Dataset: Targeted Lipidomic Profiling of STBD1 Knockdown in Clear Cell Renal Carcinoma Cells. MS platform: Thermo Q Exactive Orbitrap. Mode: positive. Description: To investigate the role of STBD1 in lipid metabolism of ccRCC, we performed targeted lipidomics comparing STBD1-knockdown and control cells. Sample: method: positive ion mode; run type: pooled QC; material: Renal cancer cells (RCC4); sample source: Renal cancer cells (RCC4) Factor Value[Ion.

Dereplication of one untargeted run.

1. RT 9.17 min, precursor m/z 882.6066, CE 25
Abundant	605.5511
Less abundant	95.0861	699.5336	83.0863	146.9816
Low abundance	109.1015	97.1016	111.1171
C45H89NO13P+; most likely C45H85O13P as [M+NH4]+. No structure assigned. Likely class: Glycerophospholipids.
Annotated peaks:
83.0863 C6H11+
95.0861 C7H11+
97.1016 C7H13+
109.1015 C8H13+
111.1171 C8H15+
605.5511 C39H73O4+
699.5336 C40H76O7P+

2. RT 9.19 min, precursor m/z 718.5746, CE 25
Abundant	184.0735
C40H81NO7P+; most likely C40H80NO7P as [M+H]+. No structure assigned. Likely class: Glycerophospholipids.
Annotated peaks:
184.0735 C5H15NO4P+

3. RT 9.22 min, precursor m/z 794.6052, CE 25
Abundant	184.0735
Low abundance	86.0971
ether phosphatidylcholine; PC O-38:5; C46H84NO7P; [M+H]+. Sum composition; the individual chains are not resolved.
Annotated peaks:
86.0971 C5H12N+
184.0735 C5H15NO4P+

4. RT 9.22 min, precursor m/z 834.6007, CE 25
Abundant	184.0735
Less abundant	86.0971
C48H85NO8P+; most likely C48H84NO8P as [M+H]+. No structure assigned. Likely class: Glycerophospholipids.
Annotated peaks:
86.0971 C5H12N+
184.0735 C5H15NO4P+

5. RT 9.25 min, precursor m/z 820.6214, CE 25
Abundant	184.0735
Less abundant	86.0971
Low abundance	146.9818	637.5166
C48H87NO7P+; most likely C48H86NO7P as [M+H]+. No structure assigned. Likely class: Glycerophospholipids.
Annotated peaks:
86.0971 C5H12N+
184.0735 C5H15NO4P+

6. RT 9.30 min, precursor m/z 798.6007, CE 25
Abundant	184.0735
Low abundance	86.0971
Best ion formula, uncertain: C45H85NO8P+.
Annotated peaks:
86.0971 C5H12N+
184.0735 C5H15NO4P+

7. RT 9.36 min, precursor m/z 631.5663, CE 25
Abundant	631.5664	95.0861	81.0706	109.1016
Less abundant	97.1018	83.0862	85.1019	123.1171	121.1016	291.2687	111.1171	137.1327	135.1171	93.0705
C41H75O4+; most likely C41H76O5 as [M+H-H2O]+. No structure assigned. Likely class: Glycerolipids.
Annotated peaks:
81.0706 C6H9+
83.0862 C6H11+
85.1019 C6H13+
93.0705 C7H9+
95.0861 C7H11+
97.1018 C7H13+
109.1016 C8H13+
111.1171 C8H15+
121.1016 C9H13+
123.1171 C9H15+
135.1171 C10H15+
137.1327 C10H17+
291.2687 C20H35O+
631.5664 C41H75O4+ (precursor)

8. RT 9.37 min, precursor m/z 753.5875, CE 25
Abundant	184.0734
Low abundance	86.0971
Ion formula C41H83N2NaO6P+; adduct and structure open. Likely class: Sphingolipids. This ion alone may not settle the call.
Annotated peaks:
86.0971 C5H12N+
